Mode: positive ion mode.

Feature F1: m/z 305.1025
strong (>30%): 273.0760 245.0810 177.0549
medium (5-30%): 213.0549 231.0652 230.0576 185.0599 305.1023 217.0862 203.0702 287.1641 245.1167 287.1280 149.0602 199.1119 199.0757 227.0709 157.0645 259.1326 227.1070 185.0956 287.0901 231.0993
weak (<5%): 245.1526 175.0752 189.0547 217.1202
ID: The ion is C16H17O6+. Retention 247 s.
Assigned peaks: m/z 149.0602 C9H9O2+; m/z 157.0645 C11H9O+; m/z 175.0752 C11H11O2+; m/z 177.0549 C10H9O3+; m/z 185.0599 C12H9O2+; m/z 189.0547 C11H9O3+; m/z 199.0757 C13H11O2+; m/z 199.1119 C14H15O+; m/z 203.0702 C12H11O3+; m/z 213.0549 C13H9O3+ (C3H8O3 lost); m/z 217.0862 C13H13O3+ (C3H4O3 lost); m/z 227.0709 C14H11O3+ (C2H6O3 lost); m/z 227.1070 C15H15O2+ (CH2O4 lost); m/z 230.0576 C13H10O4+•; m/z 245.0810 C14H13O4+ (C2H4O2 lost); m/z 273.0760 C15H13O5+ (CH4O lost); m/z 305.1023 precursor

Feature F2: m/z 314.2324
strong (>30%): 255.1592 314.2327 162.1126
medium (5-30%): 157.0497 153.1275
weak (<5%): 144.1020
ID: The ion is C17H32NO4+. Likely class: Fatty Acyls. Retention 261 s.
Assigned peaks: m/z 144.1020 C7H14NO2+; m/z 153.1275 C10H17O+; m/z 157.0497 C7H9O4+; m/z 162.1126 C7H16NO3+; m/z 255.1592 C14H23O4+ (C3H9N lost); m/z 314.2327 precursor

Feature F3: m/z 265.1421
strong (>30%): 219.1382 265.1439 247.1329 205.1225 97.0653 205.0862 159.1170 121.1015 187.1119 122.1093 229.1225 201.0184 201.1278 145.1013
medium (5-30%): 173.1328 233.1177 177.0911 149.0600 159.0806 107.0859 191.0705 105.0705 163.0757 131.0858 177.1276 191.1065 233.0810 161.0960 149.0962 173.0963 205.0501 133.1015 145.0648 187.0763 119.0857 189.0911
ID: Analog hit: parthenolide | C=C1C(=O)OC2C1CCC(C)=CCCC1(C)OC21 | [M+H]+ | delta +15.9949 | +O. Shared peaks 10, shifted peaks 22. That gives C15H20O4 ([M+H]+). The scaffold is a hypothesis. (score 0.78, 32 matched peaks). Retention 260 s.
Assigned peaks: m/z 97.0653 C6H9O+; m/z 105.0705 C8H9+; m/z 107.0859 C8H11+; m/z 119.0857 C9H11+; m/z 121.1015 C9H13+; m/z 131.0858 C10H11+; m/z 133.1015 C10H13+; m/z 145.0648 C10H9O+; m/z 145.1013 C11H13+; m/z 149.0600 C9H9O2+; m/z 149.0962 C10H13O+; m/z 159.0806 C11H11O+; m/z 159.1170 C12H15+; m/z 161.0960 C11H13O+; m/z 163.0757 C10H11O2+; m/z 173.0963 C12H13O+ (C3H8O3 lost); m/z 177.0911 C11H13O2+ (C4H8O2 lost); m/z 177.1276 C12H17O+ (C3H4O3 lost); m/z 187.0763 C12H11O2+ (C3H10O2 lost); m/z 187.1119 C13H15O+ (C2H6O3 lost); m/z 189.0911 C12H13O2+ (C3H8O2 lost); m/z 191.0705 C11H11O3+ (C4H10O lost); m/z 201.1278 C14H17O+ (CH2O2 + H2O lost); m/z 205.0862 C12H13O3+ (C3H8O lost); m/z 205.1225 C13H17O2+ (C2H4O2 lost); m/z 219.1382 C14H19O2+ (CH2O2 lost); m/z 229.1225 C15H17O2+ (2 H2O lost); m/z 247.1329 C15H19O3+ (H2O lost); m/z 265.1439 precursor

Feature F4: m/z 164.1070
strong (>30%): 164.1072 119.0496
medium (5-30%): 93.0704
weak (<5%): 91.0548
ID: The ion is C10H14NO+. Likely class: Benzene and substituted derivatives. Retention 241 s.
Assigned peaks: m/z 91.0548 C7H7+ (C3H7NO lost); m/z 93.0704 C7H9+ (C3H5NO lost); m/z 119.0496 C8H7O+ (C2H7N lost); m/z 164.1072 precursor

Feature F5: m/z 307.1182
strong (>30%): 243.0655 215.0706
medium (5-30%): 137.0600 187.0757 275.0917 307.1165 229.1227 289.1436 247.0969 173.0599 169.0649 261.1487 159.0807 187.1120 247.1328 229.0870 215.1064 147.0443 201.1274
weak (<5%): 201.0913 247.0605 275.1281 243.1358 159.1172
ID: The ion is C16H19O6+. Retention 246 s.
Assigned peaks: m/z 137.0600 C8H9O2+; m/z 147.0443 C9H7O2+; m/z 159.0807 C11H11O+; m/z 159.1172 C12H15+; m/z 169.0649 C12H9O+; m/z 173.0599 C11H9O2+; m/z 187.0757 C12H11O2+; m/z 187.1120 C13H15O+; m/z 201.0913 C13H13O2+; m/z 201.1274 C14H17O+; m/z 215.0706 C13H11O3+ (C3H8O3 lost); m/z 229.0870 C14H13O3+ (C2H6O3 lost); m/z 229.1227 C15H17O2+ (CH2O4 lost); m/z 243.0655 C14H11O4+ (C2H8O2 lost); m/z 247.0605 C13H11O5+ (C3H8O lost); m/z 247.0969 C14H15O4+ (C2H4O2 lost); m/z 275.0917 C15H15O5+ (CH4O lost); m/z 307.1165 precursor

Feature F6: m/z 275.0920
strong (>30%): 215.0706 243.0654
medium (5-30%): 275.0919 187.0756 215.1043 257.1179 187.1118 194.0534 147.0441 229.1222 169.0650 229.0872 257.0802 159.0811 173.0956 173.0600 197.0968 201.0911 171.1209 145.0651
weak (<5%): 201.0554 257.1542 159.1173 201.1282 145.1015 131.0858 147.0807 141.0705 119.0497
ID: The ion is C15H15O5+. Retention 247 s.
Assigned peaks: m/z 119.0497 C8H7O+; m/z 131.0858 C10H11+; m/z 141.0705 C11H9+; m/z 145.0651 C10H9O+; m/z 145.1015 C11H13+; m/z 147.0441 C9H7O2+; m/z 147.0807 C10H11O+; m/z 159.0811 C11H11O+; m/z 159.1173 C12H15+; m/z 169.0650 C12H9O+; m/z 173.0600 C11H9O2+; m/z 187.0756 C12H11O2+ (C3H4O3 lost); m/z 187.1118 C13H15O+ (C2O4 lost); m/z 197.0968 C14H13O+ (CH2O4 lost); m/z 201.0554 C12H9O3+ (C3H6O2 lost); m/z 201.0911 C13H13O2+ (C2H2O3 lost); m/z 215.0706 C13H11O3+ (C2H4O2 lost); m/z 229.0872 C14H13O3+ (CH2O2 lost); m/z 243.0654 C14H11O4+ (CH4O lost); m/z 275.0919 precursor

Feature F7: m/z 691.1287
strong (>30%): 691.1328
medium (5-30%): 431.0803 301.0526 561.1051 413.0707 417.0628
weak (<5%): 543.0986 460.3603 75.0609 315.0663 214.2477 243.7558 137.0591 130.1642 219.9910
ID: Unassigned. Retention 254 s.

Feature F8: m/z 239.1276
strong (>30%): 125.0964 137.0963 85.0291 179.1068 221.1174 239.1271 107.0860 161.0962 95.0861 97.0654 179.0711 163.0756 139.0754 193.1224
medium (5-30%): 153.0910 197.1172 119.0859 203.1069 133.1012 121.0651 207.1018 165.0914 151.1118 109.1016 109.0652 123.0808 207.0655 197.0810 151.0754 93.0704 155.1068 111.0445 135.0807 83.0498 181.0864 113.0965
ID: No confident match or formula. Retention 243 s.

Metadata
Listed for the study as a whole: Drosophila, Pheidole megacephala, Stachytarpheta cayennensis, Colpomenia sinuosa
Instrument: Q Exactive
Material: seawater dissolved organic matter
Extract: methanol (100%)
Latitude and longitude as deposited: 21.62 N, 158.01 W
Method: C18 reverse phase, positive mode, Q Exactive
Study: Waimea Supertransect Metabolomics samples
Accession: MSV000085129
